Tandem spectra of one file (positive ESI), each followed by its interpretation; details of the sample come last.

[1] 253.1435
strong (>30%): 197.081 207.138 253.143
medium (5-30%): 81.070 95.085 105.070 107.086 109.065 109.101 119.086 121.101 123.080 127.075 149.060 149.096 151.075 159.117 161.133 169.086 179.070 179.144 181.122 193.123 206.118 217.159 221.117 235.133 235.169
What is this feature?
C14H21O4+; most likely C14H20O4 as [M+H]+. No structure assigned. (p = 0.89). Elutes at 499 s.
Annotated peaks: 253.143 C14H21O4+ precursor; 235.133 C14H19O3+ (H2O lost); 221.117 C13H17O3+ (CH4O lost); 207.138 C13H19O2+ (CH2O2 lost); 197.081 C10H13O4+ (C4H8 lost); 193.123 C12H17O2+ (C2H4O2 lost); 181.122 C11H17O2+ (C3H4O2 lost); 179.144 C12H19O+ (C2H2O3 lost); 179.070 C10H11O3+ (C4H10O lost); 169.086 C9H13O3+ (C5H8O lost); 161.133 C12H17+ (C2H4O4 lost); 159.117 C12H15+ (C2H6O4 lost); 151.075 C9H11O2+ (C5H10O2 lost); 149.096 C10H13O+ (C4H8O3 lost); 149.060 C9H9O2+ (C5H12O2 lost); 127.075 C7H11O2+ (C7H10O2 lost); 123.080 C8H11O+ (C6H10O3 lost); 121.101 C9H13+ (C5H8O4 lost); 119.086 C9H11+ (C5H10O4 lost); 109.101 C8H13+ (C6H8O4 lost); 109.065 C7H9O+ (C7H12O3 lost); 107.086 C8H11+ (C6H10O4 lost); 105.070 C8H9+ (C6H12O4 lost); 95.085 C7H11+ (C7H10O4 lost); 81.070 C6H9+ (C8H12O4 lost)

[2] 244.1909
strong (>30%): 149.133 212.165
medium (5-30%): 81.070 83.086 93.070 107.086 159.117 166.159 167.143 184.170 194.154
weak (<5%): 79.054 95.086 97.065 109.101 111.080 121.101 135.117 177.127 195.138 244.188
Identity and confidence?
Ion formula C13H26NO3+; adduct and structure open. Class: Fatty Acyls. (p = 1.00). Elutes at 502 s.
Annotated peaks: 244.188 C13H26NO3+ precursor; 212.165 C12H22NO2+ (CH4O lost); 194.154 C12H20NO+ (CH6O2 lost); 184.170 C11H22NO+ (C2H4O2 lost); 177.127 C12H17O+ (CH9NO2 lost); 167.143 C11H19O+ (C2H7NO2 lost); 166.159 C11H20N+ (C2H6O3 lost); 159.117 C12H15+ (CH11NO3 lost); 149.133 C11H17+ (C2H9NO3 lost); 121.101 C9H13+ (C4H13NO3 lost); 111.080 C7H11O+ (C6H15NO2 lost); 107.086 C8H11+ (C5H15NO3 lost); 97.065 C6H9O+ (C7H17NO2 lost); 93.070 C7H9+ (C6H17NO3 lost); 83.086 C6H11+ (C7H15NO3 lost); 81.070 C6H9+ (C7H17NO3 lost)

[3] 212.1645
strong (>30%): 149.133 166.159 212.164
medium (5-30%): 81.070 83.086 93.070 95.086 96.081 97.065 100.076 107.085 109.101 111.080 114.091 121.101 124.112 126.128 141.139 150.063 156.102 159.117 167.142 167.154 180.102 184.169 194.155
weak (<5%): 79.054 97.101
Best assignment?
Ion formula C12H22NO2+; adduct and structure open. (p = 1.00). Elutes at 505 s.
Annotated peaks: 212.164 C12H22NO2+ precursor; 194.155 C12H20NO+ (H2O lost); 184.169 C11H22NO+ (CO lost); 167.142 C11H19O+ (CH3NO lost); 166.159 C11H20N+ (CH2O2 lost); 159.117 C12H15+ (2 H2O + NH3 lost); 156.102 C8H14NO2+ (C4H8 lost); 149.133 C11H17+ (CH5NO2 lost); 126.128 C8H16N+ (C4H6O2 lost); 124.112 C8H14N+ (C4H8O2 lost); 121.101 C9H13+ (C3H9NO2 lost); 114.091 C6H12NO+ (C6H10O lost); 111.080 C7H11O+ (C5H11NO lost); 109.101 C8H13+ (C4H9NO2 lost); 107.085 C8H11+ (C4H11NO2 lost); 100.076 C5H10NO+ (C7H12O lost); 97.101 C7H13+ (C5H9NO2 lost); 97.065 C6H9O+ (C6H13NO lost); 96.081 C6H10N+ (C6H12O2 lost); 95.086 C7H11+ (C5H11NO2 lost); 93.070 C7H9+ (C5H13NO2 lost); 83.086 C6H11+ (C6H11NO2 lost); 81.070 C6H9+ (C6H13NO2 lost); 79.054 C6H7+ (C6H15NO2 lost)

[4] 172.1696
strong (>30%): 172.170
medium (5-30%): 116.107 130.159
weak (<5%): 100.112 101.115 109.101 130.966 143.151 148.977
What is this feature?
C10H22NO+; most likely C10H21NO as [M+H]+. No structure assigned. Class: Carboxylic acids and derivatives. (p = 0.98). Elutes at 511 s.
Annotated peaks: 172.170 C10H22NO+ precursor; 130.159 C8H20N+ (C2H2O lost); 116.107 C6H14NO+ (C4H8 lost); 109.101 C8H13+ (C2H9NO lost)
Candidates for C10H21NO [M+H]+, with the chance of each: N,N-Dibutylacetamide, CCCCN(CCCC)C(C)=O 17%; something else 83%

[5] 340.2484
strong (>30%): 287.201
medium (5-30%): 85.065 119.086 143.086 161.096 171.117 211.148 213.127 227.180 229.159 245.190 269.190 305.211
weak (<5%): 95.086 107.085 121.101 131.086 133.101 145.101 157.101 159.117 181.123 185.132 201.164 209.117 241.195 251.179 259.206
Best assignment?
Ion formula C19H34NO4+; adduct and structure open. (p = 1.00). Elutes at 511 s.
Annotated peaks: 305.211 C19H29O3+ (H2O + NH3 lost); 287.201 C19H27O2+ (2 H2O + NH3 lost); 269.190 C19H25O+ (H9NO3 lost); 245.190 C17H25O+ (C2H9NO3 lost); 229.159 C16H21O+ (C3H13NO3 lost); 227.180 C17H23+ (C2H11NO4 lost); 211.148 C16H19+ (C3H15NO4 lost); 209.117 C12H17O3+ (C7H17NO lost); 171.117 C13H15+ (C6H19NO4 lost); 161.096 C11H13O+ (C8H21NO3 lost); 159.117 C12H15+ (C7H19NO4 lost); 143.086 C11H11+ (C8H23NO4 lost); 133.101 C10H13+; 119.086 C9H11+; 95.086 C7H11+; 85.065 C5H9O+

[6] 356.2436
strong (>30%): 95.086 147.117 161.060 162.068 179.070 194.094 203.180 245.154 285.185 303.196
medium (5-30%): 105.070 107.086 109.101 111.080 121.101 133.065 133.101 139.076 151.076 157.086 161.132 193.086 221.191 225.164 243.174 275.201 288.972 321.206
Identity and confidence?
C19H34NO5+; most likely C19H30O5 as [M+NH4]+. No structure assigned. (p = 0.96). Elutes at 515 s.
Annotated peaks: 321.206 C19H29O4+ (H2O + NH3 lost); 303.196 C19H27O3+ (2 H2O + NH3 lost); 285.185 C19H25O2+ (H9NO3 lost); 275.201 C18H27O2+ (CH7NO3 lost); 245.154 C16H21O2+ (C3H13NO3 lost); 243.174 C17H23O+ (C2H11NO4 lost); 225.164 C17H21+ (C2H13NO5 lost); 221.191 C15H25O+ (C4H9NO4 lost); 203.180 C15H23+ (C4H11NO5 lost); 194.094 C11H14O3+•; 193.086 C11H13O3+ (C8H21NO2 lost); 179.070 C10H11O3+ (C9H23NO2 lost); 162.068 C10H10O2+•; 161.132 C12H17+ (C7H17NO5 lost); 161.060 C10H9O2+ (C9H25NO3 lost); 157.086 C8H13O3+ (C11H21NO2 lost); 151.076 C9H11O2+; 147.117 C11H15+; 139.076 C8H11O2+; 133.101 C10H13+; 133.065 C9H9O+; 121.101 C9H13+; 111.080 C7H11O+; 109.101 C8H13+; 107.086 C8H11+; 105.070 C8H9+; 95.086 C7H11+

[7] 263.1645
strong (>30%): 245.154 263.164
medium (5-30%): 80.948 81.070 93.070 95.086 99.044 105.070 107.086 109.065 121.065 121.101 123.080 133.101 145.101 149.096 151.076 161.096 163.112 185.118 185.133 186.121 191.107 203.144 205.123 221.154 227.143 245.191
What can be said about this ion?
Ion formula C16H23O3+; adduct and structure open. (p = 1.00). Elutes at 516 s.
Annotated peaks: 263.164 C16H23O3+ precursor; 245.154 C16H21O2+ (H2O lost); 227.143 C16H19O+ (2 H2O lost); 221.154 C14H21O2+ (C2H2O lost); 205.123 C13H17O2+ (C3H6O lost); 203.144 C14H19O+ (C2H4O2 lost); 191.107 C12H15O2+ (C4H8O lost); 185.133 C14H17+ (C2H6O3 lost); 185.118 C10H17O3+ (C6H6 lost); 163.112 C11H15O+ (C5H8O2 lost); 161.096 C11H13O+ (C5H10O2 lost); 151.076 C9H11O2+ (C7H12O lost); 149.096 C10H13O+ (C6H10O2 lost); 145.101 C11H13+ (C5H10O3 lost); 133.101 C10H13+ (C6H10O3 lost); 123.080 C8H11O+ (C8H12O2 lost); 121.101 C9H13+ (C7H10O3 lost); 121.065 C8H9O+ (C8H14O2 lost); 109.065 C7H9O+ (C9H14O2 lost); 107.086 C8H11+ (C8H12O3 lost); 105.070 C8H9+ (C8H14O3 lost); 99.044 C5H7O2+ (C11H16O lost); 95.086 C7H11+ (C9H12O3 lost); 93.070 C7H9+ (C9H14O3 lost); 81.070 C6H9+ (C10H14O3 lost)

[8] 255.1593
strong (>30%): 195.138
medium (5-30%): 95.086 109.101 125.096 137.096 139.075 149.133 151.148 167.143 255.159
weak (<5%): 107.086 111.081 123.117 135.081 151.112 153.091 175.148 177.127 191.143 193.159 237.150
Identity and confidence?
Ion formula C14H23O4+; adduct and structure open. (p = 0.99). Elutes at 516 s.
Annotated peaks: 255.159 C14H23O4+ precursor; 195.138 C12H19O2+ (C2H4O2 lost); 191.143 C13H19O+ (CH2O2 + H2O lost); 167.143 C11H19O+ (C3H4O3 lost); 151.148 C11H19+ (C3H4O4 lost); 149.133 C11H17+ (C3H6O4 lost); 139.075 C8H11O2+ (C6H12O2 lost); 137.096 C9H13O+ (C5H10O3 lost); 135.081 C9H11O+ (C5H12O3 lost); 125.096 C8H13O+ (C6H10O3 lost); 109.101 C8H13+ (C6H10O4 lost); 95.086 C7H11+ (C7H12O4 lost)

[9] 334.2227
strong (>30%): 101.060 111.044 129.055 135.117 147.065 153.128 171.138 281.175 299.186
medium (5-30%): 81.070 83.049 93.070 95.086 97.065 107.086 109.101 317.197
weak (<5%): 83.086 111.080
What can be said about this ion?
C16H32NO6+; most likely C16H28O6 as [M+NH4]+. No structure assigned. (p = 0.99). Elutes at 518 s.
Annotated peaks: 317.197 C16H29O6+ (NH3 lost); 299.186 C16H27O5+ (H2O + NH3 lost); 281.175 C16H25O4+ (2 H2O + NH3 lost); 171.138 C10H19O2+ (C6H13NO4 lost); 153.128 C10H17O+ (C6H15NO5 lost); 147.065 C6H11O4+ (C10H21NO2 lost); 135.117 C10H15+ (C6H17NO6 lost); 129.055 C6H9O3+; 111.044 C6H7O2+; 109.101 C8H13+; 107.086 C8H11+; 101.060 C5H9O2+; 97.065 C6H9O+; 95.086 C7H11+; 93.070 C7H9+; 83.049 C5H7O+; 81.070 C6H9+
Candidates for C16H28O6 [M+NH4]+, with the chance of each: O=C(O)CCCCCCCCCOC(=O)CCCCC(=O)O (in silico) 17%; something else 83%

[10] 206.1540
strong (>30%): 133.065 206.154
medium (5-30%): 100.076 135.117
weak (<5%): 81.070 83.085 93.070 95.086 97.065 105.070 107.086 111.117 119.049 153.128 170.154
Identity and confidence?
Ion formula C13H20NO+; adduct and structure open. Class: Benzene and substituted derivatives. (p = 1.00). Elutes at 520 s.
Annotated peaks: 206.154 C13H20NO+ precursor; 153.128 C10H17O+ (C3H3N lost); 135.117 C10H15+ (C3H5NO lost); 133.065 C9H9O+ (C4H11N lost); 119.049 C8H7O+ (C5H13N lost); 100.076 C5H10NO+ (C8H10 lost)

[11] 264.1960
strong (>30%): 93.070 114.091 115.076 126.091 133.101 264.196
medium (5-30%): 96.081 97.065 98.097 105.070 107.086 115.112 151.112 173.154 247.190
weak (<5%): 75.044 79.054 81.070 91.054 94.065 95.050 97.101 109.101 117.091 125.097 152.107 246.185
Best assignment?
Ion formula C16H26NO2+; adduct and structure open. (p = 1.00). Elutes at 521 s.
Annotated peaks: 264.196 C16H26NO2+ precursor; 173.154 C10H21O2+ (C6H5N lost); 151.112 C10H15O+ (C6H11NO lost); 133.101 C10H13+ (C6H13NO2 lost); 126.091 C7H12NO+ (C9H14O lost); 115.112 C7H15O+ (C9H11NO lost); 115.076 C6H11O2+ (C10H15N lost); 114.091 C6H12NO+ (C10H14O lost); 109.101 C8H13+ (C8H13NO2 lost); 107.086 C8H11+ (C8H15NO2 lost); 105.070 C8H9+ (C8H17NO2 lost); 98.097 C6H12N+ (C10H14O2 lost); 97.065 C6H9O+ (C10H17NO lost); 96.081 C6H10N+ (C10H16O2 lost); 93.070 C7H9+ (C9H17NO2 lost); 91.054 C7H7+ (C9H19NO2 lost)

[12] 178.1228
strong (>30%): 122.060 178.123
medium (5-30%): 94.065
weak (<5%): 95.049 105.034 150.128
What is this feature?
C11H16NO+; most likely C11H15NO as [M+H]+. No structure assigned. Class: Benzene and substituted derivatives. (p = 0.99). Elutes at 522 s.
Annotated peaks: 178.123 C11H16NO+ precursor; 150.128 C10H16N+ (CO lost); 122.060 C7H8NO+ (C4H8 lost); 105.034 C7H5O+ (C4H11N lost); 94.065 C6H8N+ (C5H8O lost)

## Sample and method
Source given for the study: environmental samples
Instrument: Q Exactive
Sample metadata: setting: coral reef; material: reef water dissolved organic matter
Project: Moorea2021 Diel PearlJam Recharge
Tags: Coral reefs, DOM
